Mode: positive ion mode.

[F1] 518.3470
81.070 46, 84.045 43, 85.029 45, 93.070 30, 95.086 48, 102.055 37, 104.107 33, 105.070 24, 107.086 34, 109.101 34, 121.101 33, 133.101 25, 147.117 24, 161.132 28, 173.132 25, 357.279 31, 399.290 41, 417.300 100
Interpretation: Fragment formulas: 417.300 C26H41O4+, 95.086 C7H11+, 85.029 C4H5O2+, 81.070 C6H9+. The ion is C30H48NO6+. Eluted at 10.9 min.

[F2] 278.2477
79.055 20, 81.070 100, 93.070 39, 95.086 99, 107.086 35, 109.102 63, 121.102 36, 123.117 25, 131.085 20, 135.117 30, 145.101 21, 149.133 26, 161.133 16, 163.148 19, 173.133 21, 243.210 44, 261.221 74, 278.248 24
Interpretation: Main product ions: 109.102 C8H13+, 95.086 C7H11+, 93.070 C7H9+, 81.070 C6H9+. The ion is C18H32NO+. Eluted at 11.0 min.

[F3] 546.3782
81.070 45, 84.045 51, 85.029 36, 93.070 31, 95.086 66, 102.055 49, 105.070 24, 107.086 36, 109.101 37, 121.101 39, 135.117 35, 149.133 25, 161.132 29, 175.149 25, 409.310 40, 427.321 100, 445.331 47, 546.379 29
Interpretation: Main product ions: 427.321 C28H43O3+, 102.055 C4H8NO2+, 95.086 C7H11+, 84.045 C4H6NO+. The ion is C32H52NO6+. Eluted at 11.1 min.

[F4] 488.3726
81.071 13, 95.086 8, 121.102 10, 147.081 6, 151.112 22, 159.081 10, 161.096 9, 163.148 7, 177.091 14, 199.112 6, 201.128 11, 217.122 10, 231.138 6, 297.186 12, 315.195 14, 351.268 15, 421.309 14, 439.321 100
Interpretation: Peaks explained: 439.321 C29H43O3+, 177.091 C11H13O2+, 151.112 C10H15O+, 81.071 C6H9+. Likely formula C30H46O4 ([M+NH4]+, ion C30H50NO4+). Eluted at 11.1 min.

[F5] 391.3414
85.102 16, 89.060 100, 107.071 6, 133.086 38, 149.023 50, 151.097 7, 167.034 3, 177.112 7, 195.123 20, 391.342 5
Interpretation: Peaks explained: 195.123 C8H19O5+, 85.102 C6H13+. The ion is C22H47O5+. Likely class: Organooxygen compounds. Eluted at 11.3 min.

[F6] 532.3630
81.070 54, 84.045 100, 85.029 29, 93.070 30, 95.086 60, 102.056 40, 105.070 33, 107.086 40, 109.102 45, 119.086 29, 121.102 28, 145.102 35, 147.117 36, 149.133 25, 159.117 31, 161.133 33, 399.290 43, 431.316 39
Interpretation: Peaks explained: 95.086 C7H11+, 84.045 C4H6NO+. Ion formula probably C31H50NO6+. Eluted at 11.3 min.

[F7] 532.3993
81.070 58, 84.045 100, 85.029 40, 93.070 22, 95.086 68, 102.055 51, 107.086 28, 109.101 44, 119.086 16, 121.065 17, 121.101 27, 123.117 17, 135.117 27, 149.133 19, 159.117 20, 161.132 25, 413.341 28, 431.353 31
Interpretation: Fragment formulas: 102.055 C4H8NO2+, 95.086 C7H11+, 84.045 C4H6NO+, 81.070 C6H9+. The ion is C32H54NO5+. Eluted at 11.3 min.

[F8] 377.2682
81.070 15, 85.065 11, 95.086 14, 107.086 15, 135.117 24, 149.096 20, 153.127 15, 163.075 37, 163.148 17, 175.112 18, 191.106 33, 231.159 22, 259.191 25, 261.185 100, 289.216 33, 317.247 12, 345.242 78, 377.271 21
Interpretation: Peaks explained: 261.185 C17H25O2+, 163.075 C10H11O2+. Likely formula C23H36O4 ([M+H]+, ion C23H37O4+). Eluted at 11.4 min.

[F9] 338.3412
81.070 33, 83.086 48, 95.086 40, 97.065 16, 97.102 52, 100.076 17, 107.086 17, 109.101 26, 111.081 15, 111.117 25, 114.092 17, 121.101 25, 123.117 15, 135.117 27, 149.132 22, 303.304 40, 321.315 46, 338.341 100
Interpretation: Peaks explained: 97.102 C7H13+, 83.086 C6H11+. Likely formula C22H43NO ([M+H]+, ion C22H44NO+). Likely class: Fatty Acyls. Eluted at 12.4 min.

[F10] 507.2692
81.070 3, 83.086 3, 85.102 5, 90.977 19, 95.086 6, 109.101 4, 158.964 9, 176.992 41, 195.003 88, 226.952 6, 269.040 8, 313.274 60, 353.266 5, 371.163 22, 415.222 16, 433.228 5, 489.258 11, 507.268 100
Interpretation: Fragments: 195.003 C3H9NaO6P+, 176.992 C3H7NaO5P+. [M+Na]+ of LPG 16:0, C22H45O9P. Eluted at 13.1 min.

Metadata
Source given for the study: environmental samples
Instrument: Q Exactive
Material: seawater dissolved organic matter
Setting: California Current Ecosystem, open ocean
Extract: solid-phase extraction, PPL cartridge
Study: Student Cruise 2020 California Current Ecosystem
